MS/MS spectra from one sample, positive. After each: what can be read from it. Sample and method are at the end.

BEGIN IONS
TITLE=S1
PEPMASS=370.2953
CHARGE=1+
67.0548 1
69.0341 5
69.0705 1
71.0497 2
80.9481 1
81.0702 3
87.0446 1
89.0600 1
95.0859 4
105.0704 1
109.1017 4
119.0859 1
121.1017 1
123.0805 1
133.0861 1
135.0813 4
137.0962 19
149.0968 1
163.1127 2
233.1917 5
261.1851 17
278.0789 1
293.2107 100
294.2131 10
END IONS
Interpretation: C21H40NO4+; most likely C21H36O4 as [M+NH4]+. No structure assigned. Class: Fatty Acyls. Confidence 0.95. Retention 313 s.
Assigned peaks: 69.0341 C4H5O+; 135.0813 C9H11O+; 137.0962 C9H13O+; 293.2107 C18H29O3+ (C3H11NO lost)

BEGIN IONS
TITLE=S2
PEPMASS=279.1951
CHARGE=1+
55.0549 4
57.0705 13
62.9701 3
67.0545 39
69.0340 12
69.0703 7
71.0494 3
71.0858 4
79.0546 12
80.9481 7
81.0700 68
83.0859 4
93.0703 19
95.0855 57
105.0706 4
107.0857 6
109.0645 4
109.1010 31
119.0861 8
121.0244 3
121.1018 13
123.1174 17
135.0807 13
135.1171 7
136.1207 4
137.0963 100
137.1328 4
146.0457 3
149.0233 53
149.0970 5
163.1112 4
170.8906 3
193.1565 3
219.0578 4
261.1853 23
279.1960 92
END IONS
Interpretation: The ion is C17H27O3+. Confidence 0.99. Retention 307 s.
Assigned peaks: 57.0705 C4H9+; 67.0545 C5H7+; 69.0340 C4H5O+; 69.0703 C5H9+; 79.0546 C6H7+; 81.0700 C6H9+; 83.0859 C6H11+; 93.0703 C7H9+; 95.0855 C7H11+; 107.0857 C8H11+; 109.0645 C7H9O+; 109.1010 C8H13+; 119.0861 C9H11+; 121.1018 C9H13+; 123.1174 C9H15+; 135.0807 C9H11O+; 135.1171 C10H15+; 137.0963 C9H13O+; 149.0970 C10H13O+; 163.1112 C11H15O+; 261.1853 C17H25O2+ (H2O lost); 279.1960 C17H27O3+ precursor

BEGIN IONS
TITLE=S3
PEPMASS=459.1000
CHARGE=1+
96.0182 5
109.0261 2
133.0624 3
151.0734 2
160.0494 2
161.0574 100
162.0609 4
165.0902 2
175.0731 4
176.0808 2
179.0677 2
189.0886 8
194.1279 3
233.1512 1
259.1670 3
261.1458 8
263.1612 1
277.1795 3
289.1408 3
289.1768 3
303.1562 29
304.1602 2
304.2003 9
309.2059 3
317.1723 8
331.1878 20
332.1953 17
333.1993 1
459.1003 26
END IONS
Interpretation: Unassigned. Retention 283 s.

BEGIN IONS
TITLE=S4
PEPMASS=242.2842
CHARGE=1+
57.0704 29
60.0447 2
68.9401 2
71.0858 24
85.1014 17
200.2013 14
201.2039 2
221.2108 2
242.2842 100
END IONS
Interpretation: The ion is C16H36N+. Confidence 1.00. Retention 292 s.
Assigned peaks: 57.0704 C4H9+; 71.0858 C5H11+; 85.1014 C6H13+; 242.2842 C16H36N+ precursor

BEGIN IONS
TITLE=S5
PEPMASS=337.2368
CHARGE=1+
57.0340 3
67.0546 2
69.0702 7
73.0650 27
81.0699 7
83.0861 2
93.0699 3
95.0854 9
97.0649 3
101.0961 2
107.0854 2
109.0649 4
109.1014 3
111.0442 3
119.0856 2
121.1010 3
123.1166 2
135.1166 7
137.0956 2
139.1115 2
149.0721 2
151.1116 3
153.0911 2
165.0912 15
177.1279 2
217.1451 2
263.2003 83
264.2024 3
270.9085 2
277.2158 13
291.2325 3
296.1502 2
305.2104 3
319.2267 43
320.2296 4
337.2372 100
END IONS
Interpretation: The ion is C20H33O4+. Confidence 1.00. Retention 288 s.
Assigned peaks: 69.0702 C5H9+; 73.0650 C4H9O+; 81.0699 C6H9+; 95.0854 C7H11+; 109.0649 C7H9O+; 109.1014 C8H13+; 111.0442 C6H7O2+; 135.1166 C10H15+; 165.0912 C10H13O2+; 263.2003 C17H27O2+ (C3H6O2 lost); 277.2158 C18H29O2+ (C2H4O2 lost); 319.2267 C20H31O3+ (H2O lost); 337.2372 C20H33O4+ precursor

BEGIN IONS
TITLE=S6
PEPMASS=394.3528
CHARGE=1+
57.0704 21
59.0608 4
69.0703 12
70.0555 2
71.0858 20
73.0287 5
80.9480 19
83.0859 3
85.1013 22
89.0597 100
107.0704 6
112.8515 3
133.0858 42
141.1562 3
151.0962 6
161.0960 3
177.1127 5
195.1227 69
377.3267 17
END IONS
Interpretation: C21H48NO5+; most likely C21H44O5 as [M+NH4]+. No structure assigned. Class: Organooxygen compounds. Confidence 0.97. Retention 314 s.
Candidates for C21H44O5 [M+NH4]+, with the chance of each: 2-[2-[2-(2-tridecoxyethoxy)ethoxy]ethoxy]ethanol, CCCCCCCCCCCCCOCCOCCOCCOCCO, p=0.30; 2-[2-[2-[2-(11-methyldodecoxy)ethoxy]ethoxy]ethoxy]ethanol, CC(C)CCCCCCCCCCOCCOCCOCCOCCO, p=0.05; none of these, p=0.65
Assigned peaks: 57.0704 C4H9+; 69.0703 C5H9+; 71.0858 C5H11+; 73.0287 C3H5O2+; 85.1013 C6H13+; 107.0704 C4H11O3+; 151.0962 C6H15O4+; 195.1227 C8H19O5+; 377.3267 C21H45O5+ (NH3 lost)

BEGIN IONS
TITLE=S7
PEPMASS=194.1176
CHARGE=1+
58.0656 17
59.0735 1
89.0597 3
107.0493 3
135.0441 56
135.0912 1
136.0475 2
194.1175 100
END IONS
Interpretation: C11H16NO2+; most likely C11H16NO2 as [M]+. No structure assigned. Confidence 0.88. Retention 301 s.
Candidates for C11H16NO2 [M]+, with the chance of each: (4-carboxyphenyl)methyl-trimethylazanium, C[N+](C)(C)Cc1ccc(C(=O)O)cc1, p=0.57; (3-carboxyphenyl)methyl-trimethylazanium, C[N+](C)(C)Cc1cccc(C(=O)O)c1, p=0.06; none of these, p=0.37
Assigned peaks: 58.0656 C3H8N+; 107.0493 C7H7O+ (C4H9NO lost); 135.0441 C8H7O2+ (C3H9N lost); 194.1175 C11H16NO2+ precursor

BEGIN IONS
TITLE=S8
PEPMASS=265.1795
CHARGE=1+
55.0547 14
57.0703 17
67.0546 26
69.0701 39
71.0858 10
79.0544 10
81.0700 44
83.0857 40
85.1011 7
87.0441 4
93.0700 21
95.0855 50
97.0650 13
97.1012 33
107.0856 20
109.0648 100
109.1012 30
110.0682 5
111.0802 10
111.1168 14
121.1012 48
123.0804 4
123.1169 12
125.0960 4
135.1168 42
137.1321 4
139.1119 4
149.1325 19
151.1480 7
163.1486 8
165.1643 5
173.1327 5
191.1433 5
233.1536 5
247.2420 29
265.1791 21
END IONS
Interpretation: The ion is C16H25O3+. Confidence 0.99. Retention 282 s.
Assigned peaks: 55.0547 C4H7+; 57.0703 C4H9+; 67.0546 C5H7+; 69.0701 C5H9+; 71.0858 C5H11+; 79.0544 C6H7+; 81.0700 C6H9+; 83.0857 C6H11+; 85.1011 C6H13+; 87.0441 C4H7O2+; 93.0700 C7H9+; 95.0855 C7H11+; 97.0650 C6H9O+; 97.1012 C7H13+; 107.0856 C8H11+; 109.0648 C7H9O+; 109.1012 C8H13+; 111.0802 C7H11O+; 111.1168 C8H15+; 121.1012 C9H13+; 123.0804 C8H11O+; 123.1169 C9H15+; 135.1168 C10H15+; 137.1321 C10H17+; 149.1325 C11H17+; 151.1480 C11H19+; 163.1486 C12H19+; 165.1643 C12H21+; 173.1327 C13H17+ (C3H8O3 lost); 191.1433 C13H19O+ (C3H6O2 lost); 233.1536 C15H21O2+ (CH4O lost); 265.1791 C16H25O3+ precursor

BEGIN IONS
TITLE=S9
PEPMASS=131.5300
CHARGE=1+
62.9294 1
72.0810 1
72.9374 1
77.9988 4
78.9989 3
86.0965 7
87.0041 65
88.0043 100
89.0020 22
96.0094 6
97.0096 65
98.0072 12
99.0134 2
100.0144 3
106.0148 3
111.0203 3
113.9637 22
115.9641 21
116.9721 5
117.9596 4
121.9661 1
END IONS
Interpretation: No confident match or formula. Retention 301 s.

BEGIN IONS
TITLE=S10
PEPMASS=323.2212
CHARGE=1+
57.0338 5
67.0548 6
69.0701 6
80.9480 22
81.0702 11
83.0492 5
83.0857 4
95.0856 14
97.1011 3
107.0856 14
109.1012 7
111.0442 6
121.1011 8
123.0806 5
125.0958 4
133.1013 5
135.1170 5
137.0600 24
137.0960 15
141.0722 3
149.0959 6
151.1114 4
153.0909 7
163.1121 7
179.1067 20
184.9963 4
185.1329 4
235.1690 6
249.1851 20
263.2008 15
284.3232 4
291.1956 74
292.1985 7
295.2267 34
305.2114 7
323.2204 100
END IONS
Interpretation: The ion is C19H31O4+. Confidence 0.96. Retention 300 s.
Assigned peaks: 57.0338 C3H5O+; 67.0548 C5H7+; 69.0701 C5H9+; 81.0702 C6H9+; 83.0492 C5H7O+; 83.0857 C6H11+; 95.0856 C7H11+; 97.1011 C7H13+; 107.0856 C8H11+; 109.1012 C8H13+; 111.0442 C6H7O2+; 121.1011 C9H13+; 123.0806 C8H11O+; 125.0958 C8H13O+; 133.1013 C10H13+; 135.1170 C10H15+; 137.0600 C8H9O2+; 137.0960 C9H13O+; 149.0959 C10H13O+; 151.1114 C10H15O+; 153.0909 C9H13O2+; 163.1121 C11H15O+; 179.1067 C11H15O2+; 235.1690 C15H23O2+ (C4H8O2 lost); 249.1851 C16H25O2+ (C3H6O2 lost); 263.2008 C17H27O2+ (C2H4O2 lost); 291.1956 C18H27O3+ (CH4O lost); 295.2267 C18H31O3+ (CO lost); 305.2114 C19H29O3+ (H2O lost); 323.2204 C19H31O4+ precursor

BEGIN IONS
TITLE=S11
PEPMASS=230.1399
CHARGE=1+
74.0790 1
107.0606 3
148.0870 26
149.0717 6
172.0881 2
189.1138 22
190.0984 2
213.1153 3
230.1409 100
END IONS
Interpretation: The ion is C12H16N5+. Class: Diazines. Confidence 1.00. Retention 316 s.
Assigned peaks: 107.0606 C6H7N2+; 148.0870 C8H10N3+ (C4H6N2 lost); 189.1138 C10H13N4+ (C2H3N lost); 230.1409 C12H16N5+ precursor

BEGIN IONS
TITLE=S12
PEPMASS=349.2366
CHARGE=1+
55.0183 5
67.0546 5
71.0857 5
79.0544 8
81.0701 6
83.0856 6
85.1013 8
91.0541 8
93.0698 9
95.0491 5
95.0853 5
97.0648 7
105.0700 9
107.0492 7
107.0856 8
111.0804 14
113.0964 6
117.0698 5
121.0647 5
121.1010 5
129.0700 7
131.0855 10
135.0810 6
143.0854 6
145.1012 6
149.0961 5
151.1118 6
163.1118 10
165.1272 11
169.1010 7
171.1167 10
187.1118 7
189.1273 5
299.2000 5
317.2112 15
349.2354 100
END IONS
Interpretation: The ion is C21H33O4+. Confidence 0.96. Retention 287 s.
Assigned peaks: 55.0183 C3H3O+; 67.0546 C5H7+; 71.0857 C5H11+; 79.0544 C6H7+; 81.0701 C6H9+; 83.0856 C6H11+; 85.1013 C6H13+; 91.0541 C7H7+; 93.0698 C7H9+; 95.0491 C6H7O+; 95.0853 C7H11+; 97.0648 C6H9O+; 105.0700 C8H9+; 107.0492 C7H7O+; 107.0856 C8H11+; 111.0804 C7H11O+; 113.0964 C7H13O+; 117.0698 C9H9+; 121.0647 C8H9O+; 121.1010 C9H13+; 129.0700 C10H9+; 131.0855 C10H11+; 135.0810 C9H11O+; 143.0854 C11H11+; 145.1012 C11H13+; 149.0961 C10H13O+; 151.1118 C10H15O+; 163.1118 C11H15O+; 165.1272 C11H17O+; 169.1010 C13H13+; 171.1167 C13H15+; 187.1118 C13H15O+; 189.1273 C13H17O+; 299.2000 C20H27O2+ (CH6O2 lost); 317.2112 C20H29O3+ (CH4O lost); 349.2354 C21H33O4+ precursor

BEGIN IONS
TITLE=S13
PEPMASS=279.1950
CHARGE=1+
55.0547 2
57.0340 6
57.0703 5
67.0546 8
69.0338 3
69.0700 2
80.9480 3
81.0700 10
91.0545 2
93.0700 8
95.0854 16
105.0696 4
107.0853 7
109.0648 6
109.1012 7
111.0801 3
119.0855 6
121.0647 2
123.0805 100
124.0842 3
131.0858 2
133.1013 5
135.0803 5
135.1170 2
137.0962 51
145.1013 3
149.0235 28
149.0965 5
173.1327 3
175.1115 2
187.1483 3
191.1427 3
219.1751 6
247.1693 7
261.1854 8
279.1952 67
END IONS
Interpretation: The ion is C17H27O3+. Confidence 0.99. Retention 296 s.
Assigned peaks: 57.0340 C3H5O+; 57.0703 C4H9+; 67.0546 C5H7+; 81.0700 C6H9+; 93.0700 C7H9+; 95.0854 C7H11+; 105.0696 C8H9+; 107.0853 C8H11+; 109.0648 C7H9O+; 109.1012 C8H13+; 119.0855 C9H11+; 123.0805 C8H11O+; 133.1013 C10H13+; 135.0803 C9H11O+; 137.0962 C9H13O+; 149.0965 C10H13O+; 219.1751 C15H23O+ (C2H4O2 lost); 247.1693 C16H23O2+ (CH4O lost); 261.1854 C17H25O2+ (H2O lost); 279.1952 C17H27O3+ precursor

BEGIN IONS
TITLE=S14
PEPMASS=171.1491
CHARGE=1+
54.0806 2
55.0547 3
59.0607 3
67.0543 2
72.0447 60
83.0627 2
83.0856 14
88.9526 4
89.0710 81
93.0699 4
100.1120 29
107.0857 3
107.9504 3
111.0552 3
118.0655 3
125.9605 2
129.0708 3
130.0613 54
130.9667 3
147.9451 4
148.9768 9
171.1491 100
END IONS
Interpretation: C9H19N2O+; most likely C9H18N2O as [M+H]+. No structure assigned. Confidence 0.92. Retention 289 s.
Assigned peaks: 55.0547 C4H7+; 72.0447 C3H6NO+ (C6H13N lost); 83.0856 C6H11+ (C3H8N2O lost); 89.0710 C3H9N2O+ (C6H10 lost); 93.0699 C7H9+ (C2H10N2O lost); 100.1120 C6H14N+ (C3H5NO lost); 171.1491 C9H19N2O+ precursor

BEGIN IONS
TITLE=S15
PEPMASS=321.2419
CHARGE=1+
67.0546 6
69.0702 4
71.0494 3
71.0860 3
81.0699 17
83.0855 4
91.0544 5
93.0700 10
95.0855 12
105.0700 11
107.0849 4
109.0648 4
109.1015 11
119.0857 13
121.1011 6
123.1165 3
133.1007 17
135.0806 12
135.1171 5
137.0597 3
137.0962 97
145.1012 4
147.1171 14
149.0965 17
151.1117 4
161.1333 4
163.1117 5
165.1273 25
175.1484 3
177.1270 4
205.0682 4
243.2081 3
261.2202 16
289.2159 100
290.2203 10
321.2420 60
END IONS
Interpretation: The ion is C20H33O3+. Confidence 1.00. Retention 293 s.
Assigned peaks: 67.0546 C5H7+; 69.0702 C5H9+; 81.0699 C6H9+; 83.0855 C6H11+; 91.0544 C7H7+; 93.0700 C7H9+; 95.0855 C7H11+; 105.0700 C8H9+; 107.0849 C8H11+; 109.0648 C7H9O+; 109.1015 C8H13+; 119.0857 C9H11+; 121.1011 C9H13+; 133.1007 C10H13+; 135.0806 C9H11O+; 135.1171 C10H15+; 137.0962 C9H13O+; 145.1012 C11H13+; 147.1171 C11H15+; 149.0965 C10H13O+; 161.1333 C12H17+; 163.1117 C11H15O+; 165.1273 C11H17O+; 177.1270 C12H17O+; 261.2202 C18H29O+ (C2H4O2 lost); 289.2159 C19H29O2+ (CH4O lost); 321.2420 C20H33O3+ precursor

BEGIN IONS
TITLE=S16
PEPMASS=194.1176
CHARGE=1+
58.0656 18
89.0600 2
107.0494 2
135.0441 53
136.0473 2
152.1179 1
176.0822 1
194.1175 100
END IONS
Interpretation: C11H16NO2+; most likely C11H16NO2 as [M]+. No structure assigned. Confidence 0.88. Retention 312 s.
Candidates for C11H16NO2 [M]+, with the chance of each: (4-carboxyphenyl)methyl-trimethylazanium, C[N+](C)(C)Cc1ccc(C(=O)O)cc1, p=0.57; (3-carboxyphenyl)methyl-trimethylazanium, C[N+](C)(C)Cc1cccc(C(=O)O)c1, p=0.06; none of these, p=0.37
Assigned peaks: 58.0656 C3H8N+; 107.0494 C7H7O+ (C4H9NO lost); 135.0441 C8H7O2+ (C3H9N lost); 194.1175 C11H16NO2+ precursor

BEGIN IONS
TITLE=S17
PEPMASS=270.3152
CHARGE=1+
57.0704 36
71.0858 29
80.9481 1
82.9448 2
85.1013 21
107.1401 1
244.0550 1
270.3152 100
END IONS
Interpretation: The ion is C18H40N+. Class: Organonitrogen compounds. Confidence 1.00. Retention 303 s.
Assigned peaks: 57.0704 C4H9+; 71.0858 C5H11+; 85.1013 C6H13+; 270.3152 C18H40N+ precursor

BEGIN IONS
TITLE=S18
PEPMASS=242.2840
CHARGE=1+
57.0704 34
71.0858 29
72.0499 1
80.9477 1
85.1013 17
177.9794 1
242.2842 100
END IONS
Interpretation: The ion is C16H36N+. Class: Organonitrogen compounds. Confidence 1.00. Retention 279 s.
Assigned peaks: 57.0704 C4H9+; 71.0858 C5H11+; 85.1013 C6H13+; 242.2842 C16H36N+ precursor

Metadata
Source given for the study: environmental samples
MS platform: Q Exactive
Preparation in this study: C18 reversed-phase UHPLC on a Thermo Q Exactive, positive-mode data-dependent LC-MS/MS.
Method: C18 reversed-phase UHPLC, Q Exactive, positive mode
Study: EMP 500 Metabolomics
Accession: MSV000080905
